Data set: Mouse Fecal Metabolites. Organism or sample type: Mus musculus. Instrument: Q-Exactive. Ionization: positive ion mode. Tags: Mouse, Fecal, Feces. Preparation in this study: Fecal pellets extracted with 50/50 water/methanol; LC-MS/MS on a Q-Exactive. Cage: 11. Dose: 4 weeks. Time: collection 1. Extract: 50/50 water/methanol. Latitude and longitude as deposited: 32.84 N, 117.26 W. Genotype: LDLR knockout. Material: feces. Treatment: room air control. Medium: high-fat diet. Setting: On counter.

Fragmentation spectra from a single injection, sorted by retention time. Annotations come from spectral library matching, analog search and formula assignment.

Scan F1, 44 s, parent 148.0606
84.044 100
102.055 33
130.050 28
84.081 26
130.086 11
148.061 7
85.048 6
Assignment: glutamic acid, C5H9NO4, [M+H]+, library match (level 2). SMILES NC(CCC(=O)O)C(=O)O.
Fragment ions: 148.061 C5H10NO4+ precursor | 130.050 C5H8NO3+ (H2O lost) | 102.055 C4H8NO2+ (CH2O2 lost) | 84.044 C4H6NO+ (CH2O2 + H2O lost)

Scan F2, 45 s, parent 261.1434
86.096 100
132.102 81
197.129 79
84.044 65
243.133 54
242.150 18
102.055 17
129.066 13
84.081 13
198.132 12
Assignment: C11H21N2O5+; most likely C11H20N2O5 as [M+H]+. No structure assigned. Likely class: Carboxylic acids and derivatives.
Possible structures for C11H20N2O5 [M+H]+ (probability): glutamylisoleucine, CCC(C)C(NC(=O)C(N)CCC(=O)O)C(=O)O, p=43% | Glu-Leu, CC(C)CC(NC(=O)C(N)CCC(=O)O)C(=O)O, p=3% | gamma-Glu-Ile, CCC(C)C(NC(=O)CCC(N)C(=O)O)C(=O)O, p=3% | something else, p=51%
Fragment ions: 243.133 C11H19N2O4+ (H2O lost) | 197.129 C10H17N2O2+ (CH2O2 + H2O lost) | 132.102 C6H14NO2+ (C5H7NO3 lost) | 129.066 C5H9N2O2+ (C6H12O3 lost) | 102.055 C4H8NO2+ (C7H13NO3 lost) | 86.096 C5H12N+ (C6H9NO5 lost) | 84.081 C5H10N+ (C6H11NO5 lost) | 84.044 C4H6NO+ (C7H15NO4 lost)

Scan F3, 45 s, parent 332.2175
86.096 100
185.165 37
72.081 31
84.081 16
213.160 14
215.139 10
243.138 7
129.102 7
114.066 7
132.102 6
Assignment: C15H30N3O5+; most likely C15H29N3O5 as [M+H]+. No structure assigned.
Possible structures for C15H29N3O5 [M+H]+ (probability): Leu-Val-Thr, CC(C)CC(N)C(=O)NC(C(=O)NC(C(=O)O)C(C)O)C(C)C, p=9% | Ile-Val-Thr, CCC(C)C(N)C(=O)NC(C(=O)NC(C(=O)O)C(C)O)C(C)C, p=3% | something else, p=88%
Fragment ions: 215.139 C10H19N2O3+ (C5H11NO2 lost) | 213.160 C11H21N2O2+ (C4H9NO3 lost) | 185.165 C10H21N2O+ (C5H9NO4 lost) | 132.102 C6H14NO2+ | 129.102 C6H13N2O+ | 114.066 C4H8N3O+ | 86.096 C5H12N+ | 84.081 C5H10N+ | 72.081 C4H10N+

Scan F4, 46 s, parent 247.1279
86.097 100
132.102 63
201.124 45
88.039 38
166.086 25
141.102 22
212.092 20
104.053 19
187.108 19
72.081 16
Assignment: Putatively aspartylleucine (C10H18N2O5, [M+H]+): CC(C)CC(NC(=O)C(N)CC(=O)O)C(=O)O Isomers are not excluded.
Fragment ions: 212.092 C10H14NO4+ (H2O + NH3 lost) | 201.124 C9H17N2O3+ (CH2O2 lost) | 187.108 C8H15N2O3+ (C2H4O2 lost) | 166.086 C9H12NO2+ (CH7NO3 lost) | 141.102 C7H13N2O+ (C3H6O4 lost) | 132.102 C6H14NO2+ (C4H5NO3 lost) | 88.039 C3H6NO2+ (C7H13NO3 lost) | 86.097 C5H12N+ (C5H7NO5 lost) | 72.081 C4H10N+ (C6H9NO5 lost)

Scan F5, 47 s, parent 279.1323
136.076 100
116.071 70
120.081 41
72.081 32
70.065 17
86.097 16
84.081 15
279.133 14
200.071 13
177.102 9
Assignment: Tentative: tyrosyl-proline (C14H18N2O4, [M+H]+), NC(Cc1ccc(O)cc1)C(=O)N1CCCC1C(=O)O, or a close isomer.
Fragment ions: 279.133 C14H19N2O4+ precursor | 136.076 C8H10NO+ (C6H9NO3 lost) | 120.081 C8H10N+ (C6H9NO4 lost) | 116.071 C5H10NO2+ (C9H9NO2 lost) | 86.097 C5H12N+ (C9H7NO4 lost) | 84.081 C5H10N+ (C9H9NO4 lost) | 72.081 C4H10N+ | 70.065 C4H8N+

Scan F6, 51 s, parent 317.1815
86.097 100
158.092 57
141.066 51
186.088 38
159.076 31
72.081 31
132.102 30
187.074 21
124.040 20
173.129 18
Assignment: C13H25N4O5+; most likely C13H24N4O5 as [M+H]+. No structure assigned. Likely class: Polypeptides.
Possible structures for C13H24N4O5 [M+H]+ (probability): Asn-Ala-Ile, CCC(C)C(NC(=O)C(C)NC(=O)C(N)CC(N)=O)C(=O)O, p=11% | Asn-Ala-Leu, CC(C)CC(NC(=O)C(C)NC(=O)C(N)CC(N)=O)C(=O)O, p=11% | something else, p=78%
Fragment ions: 186.088 C7H12N3O3+ (C6H13NO2 lost) | 173.129 C8H17N2O2+ (C5H8N2O3 lost) | 159.076 C6H11N2O3+ (C7H14N2O2 lost) | 158.092 C6H12N3O2+ (C7H13NO3 lost) | 141.066 C6H9N2O2+ (C7H16N2O3 lost) | 132.102 C6H14NO2+ (C7H11N3O3 lost) | 124.040 C6H6NO2+ (C7H19N3O3 lost) | 86.097 C5H12N+ | 72.081 C4H10N+

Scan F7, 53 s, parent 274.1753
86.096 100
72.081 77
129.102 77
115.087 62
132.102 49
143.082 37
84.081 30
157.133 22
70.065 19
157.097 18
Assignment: C12H24N3O4+; most likely C12H23N3O4 as [M+H]+. No structure assigned.
Possible structures for C12H23N3O4 [M+H]+ (probability): Gly-Val-Val, CC(C)C(NC(=O)C(NC(=O)CN)C(C)C)C(=O)O, p=6% | Ala-Ala-Ile, CCC(C)C(NC(=O)C(C)NC(=O)C(C)N)C(=O)O, p=4% | something else, p=90%
Fragment ions: 157.133 C8H17N2O+ (C4H7NO3 lost) | 157.097 C7H13N2O2+ (C5H11NO2 lost) | 143.082 C6H11N2O2+ (C6H13NO2 lost) | 132.102 C6H14NO2+ (C6H10N2O2 lost) | 129.102 C6H13N2O+ (C6H11NO3 lost) | 115.087 C5H11N2O+ (C7H13NO3 lost) | 86.096 C5H12N+ (C7H12N2O4 lost) | 84.081 C5H10N+ (C7H14N2O4 lost) | 72.081 C4H10N+ | 70.065 C4H8N+

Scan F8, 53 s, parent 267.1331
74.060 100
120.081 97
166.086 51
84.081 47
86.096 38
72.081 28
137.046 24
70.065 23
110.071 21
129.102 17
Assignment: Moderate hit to H-Thr-Phe-OH, CC(O)C(N)C(=O)NC(Cc1ccccc1)C(=O)O; C13H18N2O4 as [M+H]+. The formula is firmer than the structure. (Carboxylic acids and derivatives).
Fragment ions: 166.086 C9H12NO2+ (C4H7NO2 lost) | 129.102 C6H13N2O+ (C7H6O3 lost) | 120.081 C8H10N+ (C5H9NO4 lost) | 86.096 C5H12N+ (C8H7NO4 lost) | 84.081 C5H10N+ (C8H9NO4 lost) | 74.060 C3H8NO+ (C10H11NO3 lost) | 72.081 C4H10N+ (C9H9NO4 lost) | 70.065 C4H8N+ (C9H11NO4 lost)

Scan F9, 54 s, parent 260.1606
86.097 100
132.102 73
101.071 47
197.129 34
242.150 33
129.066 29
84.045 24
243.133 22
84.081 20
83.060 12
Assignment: C11H22N3O4+; most likely C11H21N3O4 as [M+H]+. No structure assigned. Likely class: Carboxylic acids and derivatives.
Fragment ions: 243.133 C11H19N2O4+ (NH3 lost) | 242.150 C11H20N3O3+ (H2O lost) | 197.129 C10H17N2O2+ (CH5NO2 lost) | 132.102 C6H14NO2+ (C5H8N2O2 lost) | 129.066 C5H9N2O2+ (C6H13NO2 lost) | 101.071 C4H9N2O+ (C7H13NO3 lost) | 86.097 C5H12N+ (C6H10N2O4 lost) | 84.081 C5H10N+ (C6H12N2O4 lost) | 84.045 C4H6NO+ (C7H16N2O3 lost) | 83.060 C4H7N2+ (C7H15NO4 lost)

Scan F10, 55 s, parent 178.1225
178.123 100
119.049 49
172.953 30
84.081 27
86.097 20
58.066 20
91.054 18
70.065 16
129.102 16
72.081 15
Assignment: The ion is C11H16NO+. Likely class: Benzene and substituted derivatives.
Possible structures for C11H16NO [M]+ (probability): (2-formylphenyl)methyl-trimethylazanium, C[N+](C)(C)Cc1ccccc1C=O, p=28% | (3-formylphenyl)methyl-trimethylazanium, C[N+](C)(C)Cc1cccc(C=O)c1, p=22% | trimethyl(phenacyl)azanium, C[N+](C)(C)CC(=O)c1ccccc1, p=10% | something else, p=40%
Fragment ions: 178.123 C11H16NO+ precursor | 119.049 C8H7O+ (C3H9N lost) | 91.054 C7H7+ (C4H9NO lost) | 86.097 C5H12N+ (C6H4O lost) | 84.081 C5H10N+ (C6H6O lost) | 72.081 C4H10N+ (C7H6O lost) | 70.065 C4H8N+ (C7H8O lost) | 58.066 C3H8N+ (C8H8O lost)

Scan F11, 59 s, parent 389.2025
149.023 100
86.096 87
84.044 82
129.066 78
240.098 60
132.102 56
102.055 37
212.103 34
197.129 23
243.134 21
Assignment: C16H29N4O7+; most likely C16H28N4O7 as [M+H]+. No structure assigned.
Possible structures for C16H28N4O7 [M+H]+ (probability): Glu-Gln-Leu, CC(C)CC(NC(=O)C(CCC(N)=O)NC(=O)C(N)CCC(=O)O)C(=O)O, p=18% | Gln-Glu-Leu, CC(C)CC(NC(=O)C(CCC(=O)O)NC(=O)C(N)CCC(N)=O)C(=O)O, p=6% | Glu-Gln-Ile, CCC(C)C(NC(=O)C(CCC(N)=O)NC(=O)C(N)CCC(=O)O)C(=O)O, p=4% | something else, p=72%
Fragment ions: 243.134 C11H19N2O4+ (C5H10N2O3 lost) | 240.098 C10H14N3O4+ (C6H15NO3 lost) | 212.103 C9H14N3O3+ (C7H15NO4 lost) | 197.129 C10H17N2O2+ (C6H12N2O5 lost) | 149.023 C8H5O3+ | 132.102 C6H14NO2+ | 129.066 C5H9N2O2+ | 102.055 C4H8NO2+ | 86.096 C5H12N+ | 84.044 C4H6NO+

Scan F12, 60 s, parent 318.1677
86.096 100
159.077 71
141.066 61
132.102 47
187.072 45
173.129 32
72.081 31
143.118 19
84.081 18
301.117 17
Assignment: C13H24N3O6+; most likely C13H23N3O6 as [M+H]+. No structure assigned.
Fragment ions: 187.072 C7H11N2O4+ (C6H13NO2 lost) | 173.129 C8H17N2O2+ (C5H7NO4 lost) | 159.077 C6H11N2O3+ (C7H13NO3 lost) | 143.118 C7H15N2O+ (C6H9NO5 lost) | 141.066 C6H9N2O2+ (C7H15NO4 lost) | 132.102 C6H14NO2+ (C7H10N2O4 lost) | 86.096 C5H12N+ | 84.081 C5H10N+ | 72.081 C4H10N+

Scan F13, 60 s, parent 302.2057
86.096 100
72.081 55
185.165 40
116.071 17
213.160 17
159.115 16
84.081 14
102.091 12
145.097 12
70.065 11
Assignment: C14H28N3O4+; most likely C14H27N3O4 as [M+H]+. No structure assigned. Likely class: Polypeptides.
Possible structures for C14H27N3O4 [M+H]+ (probability): Ile-Val-Ala, CCC(C)C(N)C(=O)NC(C(=O)NC(C)C(=O)O)C(C)C, p=6% | Val-Ile-Ala, CCC(C)C(NC(=O)C(N)C(C)C)C(=O)NC(C)C(=O)O, p=4% | something else, p=90%
Fragment ions: 213.160 C11H21N2O2+ (C3H7NO2 lost) | 185.165 C10H21N2O+ (C4H7NO3 lost) | 145.097 C6H13N2O2+ (C8H15NO2 lost) | 116.071 C5H10NO2+ (C9H18N2O2 lost) | 102.091 C5H12NO+ | 86.096 C5H12N+ | 84.081 C5H10N+ | 72.081 C4H10N+ | 70.065 C4H8N+

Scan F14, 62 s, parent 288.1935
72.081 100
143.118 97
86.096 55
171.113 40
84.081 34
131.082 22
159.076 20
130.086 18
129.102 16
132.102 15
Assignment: C13H26N3O4+; most likely C13H25N3O4 as [M+H]+. No structure assigned.
Possible structures for C13H25N3O4 [M+H]+ (probability): Ala-Val-Val, CC(N)C(=O)NC(C(=O)NC(C(=O)O)C(C)C)C(C)C, p=35% | Val-Ala-Val, CC(NC(=O)C(N)C(C)C)C(=O)NC(C(=O)O)C(C)C, p=4% | something else, p=61%
Fragment ions: 171.113 C8H15N2O2+ (C5H11NO2 lost) | 159.076 C6H11N2O3+ (C7H15NO lost) | 143.118 C7H15N2O+ (C6H11NO3 lost) | 132.102 C6H14NO2+ (C7H12N2O2 lost) | 131.082 C5H11N2O2+ (C8H15NO2 lost) | 130.086 C6H12NO2+ (C7H14N2O2 lost) | 129.102 C6H13N2O+ (C7H13NO3 lost) | 86.096 C5H12N+ | 84.081 C5H10N+ | 72.081 C4H10N+

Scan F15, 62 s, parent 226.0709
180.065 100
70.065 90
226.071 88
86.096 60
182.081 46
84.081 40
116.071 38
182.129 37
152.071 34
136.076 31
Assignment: C10H12NO5+; most likely C10H11NO5 as [M+H]+. No structure assigned.
Fragment ions: 226.071 C10H12NO5+ precursor | 182.081 C9H12NO3+ (CO2 lost) | 180.065 C9H10NO3+ (CH2O2 lost) | 152.071 C8H10NO2+ (C2H2O3 lost) | 136.076 C8H10NO+ (C2H2O4 lost) | 70.065 C4H8N+ (C6H4O5 lost)

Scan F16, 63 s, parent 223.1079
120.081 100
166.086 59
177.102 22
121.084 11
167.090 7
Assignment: [M+H]+ of Glycyl-L-phenylalanine (C11H14N2O3); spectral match. NCC(=O)NC(Cc1ccccc1)C(=O)O.
Fragment ions: 177.102 C10H13N2O+ (CH2O2 lost) | 166.086 C9H12NO2+ from *NC(Cc1ccccc1)C(=O)O | 120.081 C8H10N+ phenylalanine immonium

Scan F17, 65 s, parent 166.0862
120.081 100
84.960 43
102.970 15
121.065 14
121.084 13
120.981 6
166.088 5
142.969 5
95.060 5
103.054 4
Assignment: The ion is C9H12NO2+. May be an in-source fragment.
Fragment ions: 166.088 C9H12NO2+ precursor | 121.065 C8H9O+ (CH3NO lost) | 120.081 C8H10N+ (CH2O2 lost) | 103.054 C8H7+ (CH5NO2 lost)

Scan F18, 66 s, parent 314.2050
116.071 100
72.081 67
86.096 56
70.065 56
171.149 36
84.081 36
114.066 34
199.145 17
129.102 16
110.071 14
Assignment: C15H28N3O4+; most likely C15H27N3O4 as [M+H]+. No structure assigned.
Fragment ions: 199.145 C10H19N2O2+ (C5H9NO2 lost) | 171.149 C9H19N2O+ (C6H9NO3 lost) | 129.102 C6H13N2O+ (C9H15NO3 lost) | 116.071 C5H10NO2+ (C10H18N2O2 lost) | 114.066 C4H8N3O+ | 110.071 C5H8N3+ | 86.096 C5H12N+ | 84.081 C5H10N+ | 72.081 C4H10N+ | 70.065 C4H8N+

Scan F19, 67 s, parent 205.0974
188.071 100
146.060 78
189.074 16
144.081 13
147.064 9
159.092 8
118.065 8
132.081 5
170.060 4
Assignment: [M+H]+, C11H12N2O2, NC(Cc1c[nH]c2ccccc12)C(=O)O, Tryptophan [level 2] The isomer O=C(O)CNCc1c[nH]c2ccccc12 fits about as well. Belongs to Organoheterocyclic compounds > Indoles and derivatives.
Fragment ions: 188.071 C11H10NO2+ (NH3 lost) | 170.060 C11H8NO+ (H2O + NH3 lost) | 159.092 C10H11N2+ (CH2O2 lost) | 146.060 C9H8NO+ (C2H5NO lost) | 144.081 C10H10N+ (CH3NO2 lost) | 132.081 C9H10N+ (C2H3NO2 lost) | 118.065 C8H8N+ (C3H5NO2 lost)

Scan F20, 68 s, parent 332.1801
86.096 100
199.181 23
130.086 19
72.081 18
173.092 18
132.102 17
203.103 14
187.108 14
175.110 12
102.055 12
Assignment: C14H26N3O6+; most likely C14H25N3O6 as [M+H]+. No structure assigned.
Fragment ions: 203.103 C8H15N2O4+ (C6H11NO2 lost) | 199.181 C11H23N2O+ (C3H3NO5 lost) | 187.108 C8H15N2O3+ (C6H11NO3 lost) | 173.092 C7H13N2O3+ (C7H13NO3 lost) | 132.102 C6H14NO2+ | 130.086 C6H12NO2+ | 102.055 C4H8NO2+ | 86.096 C5H12N+ | 72.081 C4H10N+

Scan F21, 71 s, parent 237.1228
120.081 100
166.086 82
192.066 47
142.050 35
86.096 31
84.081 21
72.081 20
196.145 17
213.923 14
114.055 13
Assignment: The ion is C12H17N2O3+.
Possible structures for C12H16N2O3 [M+H]+ (probability): Ala-phe, CC(N)C(=O)NC(Cc1ccccc1)C(=O)O, p=29% | 2-(ethylcarbamoylamino)-3-phenylpropanoic acid, CCNC(=O)NC(Cc1ccccc1)C(=O)O, p=8% | beta-Ala-Phe, NCCC(=O)NC(Cc1ccccc1)C(=O)O, p=3% | something else, p=60%
Fragment ions: 192.066 C10H10NO3+ (C2H7N lost) | 166.086 C9H12NO2+ (C3H5NO lost) | 142.050 C6H8NO3+ (C6H9N lost) | 120.081 C8H10N+ (C4H7NO3 lost) | 114.055 C5H8NO2+ (C7H9NO lost) | 86.096 C5H12N+ (C7H5NO3 lost) | 84.081 C5H10N+ (C7H7NO3 lost) | 72.081 C4H10N+ (C8H7NO3 lost)

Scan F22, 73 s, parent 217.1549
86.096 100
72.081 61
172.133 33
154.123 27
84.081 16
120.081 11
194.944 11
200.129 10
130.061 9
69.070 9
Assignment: C10H21N2O3+; most likely C10H20N2O3 as [M+H]+. No structure assigned. Likely class: Carboxylic acids and derivatives.
Fragment ions: 200.129 C10H18NO3+ (NH3 lost) | 172.133 C9H18NO2+ (CH3NO lost) | 154.123 C9H16NO+ (CH5NO2 lost) | 120.081 C8H10N+ (C2H11NO3 lost) | 86.096 C5H12N+ (C5H9NO3 lost) | 84.081 C5H10N+ (C5H11NO3 lost) | 72.081 C4H10N+ (C6H11NO3 lost) | 69.070 C5H9+ (C5H12N2O3 lost)

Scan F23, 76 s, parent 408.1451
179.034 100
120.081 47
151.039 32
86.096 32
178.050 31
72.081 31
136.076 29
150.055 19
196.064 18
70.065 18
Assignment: C16H26NO11+; most likely C16H25NO11 as [M+H]+. No structure assigned.
Possible structures for C16H25NO11 [M+H]+ (probability): COC1(C(=O)O)CC(O)C(NC(C)=O)C(C(OC(C)=O)C(O)COC(C)=O)O1 (in silico), p=6% | COC1(C(=O)O)CC(OC(C)=O)C(NC(C)=O)C(C(O)C(O)COC(C)=O)O1, p=3% | COC(COC(C)=O)C(OC(C)=O)C1OC(O)(C(=O)O)CC(O)C1NC(C)=O (in silico), p=3% | something else, p=88%
Fragment ions: 179.034 C9H7O4+ | 178.050 C9H8NO3+ | 151.039 C8H7O3+ | 150.055 C8H8NO2+ | 136.076 C8H10NO+ | 120.081 C8H10N+ | 86.096 C5H12N+ | 72.081 C4H10N+ | 70.065 C4H8N+

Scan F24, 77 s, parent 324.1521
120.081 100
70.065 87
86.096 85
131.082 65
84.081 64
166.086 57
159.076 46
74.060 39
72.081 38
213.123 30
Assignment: C15H22N3O5+; most likely C15H21N3O5 as [M+H]+. No structure assigned.
Possible structures for C15H21N3O5 [M+H]+ (probability): Gly-Thr-Phe, CC(O)C(NC(=O)CN)C(=O)NC(Cc1ccccc1)C(=O)O, p=22% | Thr-Gly-Phe, CC(O)C(N)C(=O)NCC(=O)NC(Cc1ccccc1)C(=O)O, p=5% | something else, p=73%
Fragment ions: 213.123 C10H17N2O3+ (C5H5NO2 lost) | 166.086 C9H12NO2+ (C6H10N2O3 lost) | 159.076 C6H11N2O3+ (C9H11NO2 lost) | 131.082 C5H11N2O2+ (C10H11NO3 lost) | 120.081 C8H10N+ | 86.096 C5H12N+ | 84.081 C5H10N+ | 74.060 C3H8NO+ | 72.081 C4H10N+ | 70.065 C4H8N+

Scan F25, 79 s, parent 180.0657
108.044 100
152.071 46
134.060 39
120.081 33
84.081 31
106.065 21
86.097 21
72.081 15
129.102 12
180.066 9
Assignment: The ion is C9H10NO3+.
Possible structures (probability): 2-[2-formyl-5-(hydroxymethyl)pyrrol-1-yl]propanoic acid, CC(C(=O)O)n1c(C=O)ccc1CO as [M+H-H2O]+ (in silico), p=12% | CC1C(=O)OCc2ccc(C=O)n21 as [M+H]+, p=8% | something else, p=80%
Fragment ions: 180.066 C9H10NO3+ precursor | 152.071 C8H10NO2+ (CO lost) | 134.060 C8H8NO+ (CH2O2 lost) | 108.044 C6H6NO+ (C3H4O2 lost) | 106.065 C7H8N+ (C2H2O3 lost)

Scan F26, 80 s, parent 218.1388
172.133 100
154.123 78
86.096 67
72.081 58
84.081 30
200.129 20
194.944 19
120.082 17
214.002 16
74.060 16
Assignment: The ion is C10H20NO4+. Likely class: Carboxylic acids and derivatives.
Fragment ions: 200.129 C10H18NO3+ (H2O lost) | 172.133 C9H18NO2+ (CH2O2 lost) | 154.123 C9H16NO+ (CH2O2 + H2O lost) | 120.082 C8H10N+ (C2H10O4 lost) | 86.096 C5H12N+ (C5H8O4 lost) | 84.081 C5H10N+ (C5H10O4 lost) | 74.060 C3H8NO+ (C7H12O3 lost) | 72.081 C4H10N+ (C6H10O4 lost)

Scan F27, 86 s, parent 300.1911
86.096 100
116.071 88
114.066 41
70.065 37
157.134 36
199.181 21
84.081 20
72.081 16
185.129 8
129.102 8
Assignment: C14H26N3O4+; most likely C14H25N3O4 as [M+H]+. No structure assigned. Likely class: Carboxylic acids and derivatives.
Possible structures for C14H25N3O4 [M+H]+ (probability): Ala-Ile-Pro, CCC(C)C(NC(=O)C(C)N)C(=O)N1CCCC1C(=O)O, p=34% | Ala-Leu-Pro, CC(C)CC(NC(=O)C(C)N)C(=O)N1CCCC1C(=O)O, p=9% | Leu-Ala-Pro, CC(C)CC(N)C(=O)NC(C)C(=O)N1CCCC1C(=O)O, p=4% | something else, p=53%
Fragment ions: 199.181 C11H23N2O+ (C3H3NO3 lost) | 185.129 C9H17N2O2+ (C5H9NO2 lost) | 157.134 C8H17N2O+ (C6H9NO3 lost) | 129.102 C6H13N2O+ (C8H13NO3 lost) | 116.071 C5H10NO2+ (C9H16N2O2 lost) | 114.066 C4H8N3O+ (C10H18O3 lost) | 86.096 C5H12N+ | 84.081 C5H10N+ | 72.081 C4H10N+ | 70.065 C4H8N+

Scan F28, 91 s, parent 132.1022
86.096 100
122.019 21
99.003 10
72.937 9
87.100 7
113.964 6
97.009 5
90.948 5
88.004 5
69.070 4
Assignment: C6H14NO2+; most likely C6H13NO2 as [M+H]+. No structure assigned. Likely class: Carboxylic acids and derivatives.
Possible structures for C6H13NO2 [M+H]+ (probability): Leucine, CC(C)CC(N)C(=O)O, p=28% | Isoleucine, CCC(C)C(N)C(=O)O, p=12% | Norleucine, CCCCC(N)C(=O)O, p=5% | something else, p=55%
Fragment ions: 86.096 C5H12N+ (CH2O2 lost) | 69.070 C5H9+ (CH5NO2 lost)

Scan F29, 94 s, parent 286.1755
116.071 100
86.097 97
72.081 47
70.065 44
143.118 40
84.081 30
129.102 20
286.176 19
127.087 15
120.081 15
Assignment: C13H24N3O4+; most likely C13H23N3O4 as [M+H]+. No structure assigned. Likely class: Carboxylic acids and derivatives.
Fragment ions: 286.176 C13H24N3O4+ precursor | 143.118 C7H15N2O+ (C6H9NO3 lost) | 129.102 C6H13N2O+ (C7H11NO3 lost) | 127.087 C6H11N2O+ (C7H13NO3 lost) | 120.081 C8H10N+ (C5H14N2O4 lost) | 116.071 C5H10NO2+ (C8H14N2O2 lost) | 86.097 C5H12N+ | 84.081 C5H10N+ | 72.081 C4H10N+ | 70.065 C4H8N+

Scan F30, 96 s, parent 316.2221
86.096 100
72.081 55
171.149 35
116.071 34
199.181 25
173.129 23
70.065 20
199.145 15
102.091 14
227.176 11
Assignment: C15H30N3O4+; most likely C15H29N3O4 as [M+H]+. No structure assigned.
Fragment ions: 227.176 C12H23N2O2+ (C3H7NO2 lost) | 199.181 C11H23N2O+ (C4H7NO3 lost) | 199.145 C10H19N2O2+ (C5H11NO2 lost) | 173.129 C8H17N2O2+ (C7H13NO2 lost) | 171.149 C9H19N2O+ (C6H11NO3 lost) | 116.071 C5H10NO2+ | 102.091 C5H12NO+ | 86.096 C5H12N+ | 72.081 C4H10N+ | 70.065 C4H8N+

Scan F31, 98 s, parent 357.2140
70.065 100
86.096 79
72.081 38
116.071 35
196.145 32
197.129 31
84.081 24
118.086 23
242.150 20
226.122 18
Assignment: C16H29N4O5+; most likely C16H28N4O5 as [M+H]+. No structure assigned. Likely class: Carboxylic acids and derivatives.
Possible structures for C16H28N4O5 [M+H]+ (probability): Gln-Leu-Pro, CC(C)CC(NC(=O)C(N)CCC(N)=O)C(=O)N1CCCC1C(=O)O, p=12% | Gln-Ile-Pro, CCC(C)C(NC(=O)C(N)CCC(N)=O)C(=O)N1CCCC1C(=O)O, p=8% | something else, p=80%
Fragment ions: 242.150 C11H20N3O3+ (C5H9NO2 lost) | 226.122 C15H16NO+ (CH13N3O4 lost) | 197.129 C10H17N2O2+ (C6H12N2O3 lost) | 196.145 C10H18N3O+ (C6H11NO4 lost) | 118.086 C5H12NO2+ | 116.071 C5H10NO2+ | 86.096 C5H12N+ | 84.081 C5H10N+ | 72.081 C4H10N+ | 70.065 C4H8N+

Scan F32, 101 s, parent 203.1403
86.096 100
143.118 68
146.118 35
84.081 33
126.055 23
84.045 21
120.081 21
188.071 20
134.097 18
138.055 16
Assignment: C9H19N2O3+; most likely C9H18N2O3 as [M+H]+. No structure assigned. Likely class: Carboxylic acids and derivatives.
Possible structures for C9H18N2O3 [M+H]+ (probability): methyl (2S,3S)-2-[(2-aminoacetyl)amino]-3-methylpentanoate, CCC(C)C(NC(=O)CN)C(=O)OC, p=11% | methyl (2S)-2-[(2-aminoacetyl)amino]-4-methylpentanoate, COC(=O)C(CC(C)C)NC(=O)CN, p=4% | something else, p=85%
Fragment ions: 146.118 C7H16NO2+ (C2H3NO lost) | 143.118 C7H15N2O+ (C2H4O2 lost) | 126.055 C6H8NO2+ (C3H11NO lost) | 120.081 C8H10N+ (CH9NO3 lost) | 86.096 C5H12N+ (C4H7NO3 lost) | 84.081 C5H10N+ (C4H9NO3 lost) | 84.045 C4H6NO+ (C5H13NO2 lost)

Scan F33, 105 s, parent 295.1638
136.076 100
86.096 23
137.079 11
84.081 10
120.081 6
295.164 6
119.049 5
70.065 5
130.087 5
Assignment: [M+H]+ of C15H22N2O4: H-Tyr-Ile-OH, CCC(C)C(NC(=O)C(N)Cc1ccc(O)cc1)C(=O)O, or an isomer much like it.
Possible structures for C15H22N2O4 [M+H]+ (probability): H-Tyr-Ile-OH, CCC(C)C(NC(=O)C(N)Cc1ccc(O)cc1)C(=O)O, p=16% | H-Tyr-Leu-OH, CC(C)CC(NC(=O)C(N)Cc1ccc(O)cc1)C(=O)O, p=9% | something else, p=75%
Fragment ions: 295.164 C15H23N2O4+ precursor | 136.076 C8H10NO+ (C7H13NO3 lost) | 130.087 C6H12NO2+ (C9H11NO2 lost) | 120.081 C8H10N+ (C7H13NO4 lost) | 119.049 C8H7O+ (C7H16N2O3 lost) | 86.096 C5H12N+ | 84.081 C5H10N+ | 70.065 C4H8N+

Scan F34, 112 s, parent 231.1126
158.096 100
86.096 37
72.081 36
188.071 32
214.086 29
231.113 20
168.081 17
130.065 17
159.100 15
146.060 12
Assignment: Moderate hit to Tetrahydroharman-3-carboxylic acid, CC1NC(C(=O)O)Cc2c1[nH]c1ccccc21; C13H14N2O2 as [M+H]+. The formula is firmer than the structure.
Fragment ions: 231.113 C13H15N2O2+ precursor | 214.086 C13H12NO2+ (NH3 lost) | 188.071 C11H10NO2+ (C2H5N lost) | 168.081 C12H10N+ (CH5NO2 lost) | 158.096 C11H12N+ (C2H3NO2 lost) | 146.060 C9H8NO+ (C4H7NO lost) | 130.065 C9H8N+ (C4H7NO2 lost)

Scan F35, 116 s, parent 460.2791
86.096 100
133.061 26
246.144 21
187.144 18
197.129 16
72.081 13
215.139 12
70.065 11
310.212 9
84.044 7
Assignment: C20H38N5O7+; most likely C20H37N5O7 as [M+H]+. No structure assigned.
Fragment ions: 246.144 C10H20N3O4+ | 215.139 C10H19N2O3+ | 197.129 C10H17N2O2+ | 187.144 C9H19N2O2+ | 133.061 C4H9N2O3+ | 86.096 C5H12N+ | 84.044 C4H6NO+ | 72.081 C4H10N+ | 70.065 C4H8N+

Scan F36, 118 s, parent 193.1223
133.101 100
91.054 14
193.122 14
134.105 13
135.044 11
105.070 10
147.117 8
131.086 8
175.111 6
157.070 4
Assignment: The ion is C12H17O2+.
Fragment ions: 193.122 C12H17O2+ precursor | 175.111 C12H15O+ (H2O lost) | 147.117 C11H15+ (CH2O2 lost) | 135.044 C8H7O2+ (C4H10 lost) | 133.101 C10H13+ (C2H4O2 lost) | 131.086 C10H11+ (C2H6O2 lost) | 105.070 C8H9+ (C4H8O2 lost) | 91.054 C7H7+ (C5H10O2 lost)

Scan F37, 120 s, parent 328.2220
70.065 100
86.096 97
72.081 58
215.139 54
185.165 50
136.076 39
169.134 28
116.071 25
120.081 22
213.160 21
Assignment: C16H30N3O4+; most likely C16H29N3O4 as [M+H]+. No structure assigned. Likely class: Carboxylic acids and derivatives.
Possible structures for C16H29N3O4 [M+H]+ (probability): Ile-Val-Pro, CCC(C)C(N)C(=O)NC(C(=O)N1CCCC1C(=O)O)C(C)C, p=8% | Leu-Val-Pro, CC(C)CC(N)C(=O)NC(C(=O)N1CCCC1C(=O)O)C(C)C, p=5% | something else, p=87%
Fragment ions: 215.139 C10H19N2O3+ (C6H11NO lost) | 213.160 C11H21N2O2+ (C5H9NO2 lost) | 185.165 C10H21N2O+ (C6H9NO3 lost) | 169.134 C9H17N2O+ (C7H13NO3 lost) | 136.076 C8H10NO+ (C8H20N2O3 lost) | 120.081 C8H10N+ | 116.071 C5H10NO2+ | 86.096 C5H12N+ | 72.081 C4H10N+ | 70.065 C4H8N+

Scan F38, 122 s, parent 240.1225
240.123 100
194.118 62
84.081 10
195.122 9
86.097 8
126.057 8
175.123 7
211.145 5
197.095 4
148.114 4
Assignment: C12H18NO4+; most likely C12H17NO4 as [M+H]+. No structure assigned. Likely class: Carboxylic acids and derivatives.
Fragment ions: 240.123 C12H18NO4+ precursor | 194.118 C11H16NO2+ (CH2O2 lost) | 86.097 C5H12N+ (C7H6O4 lost) | 84.081 C5H10N+ (C7H8O4 lost)
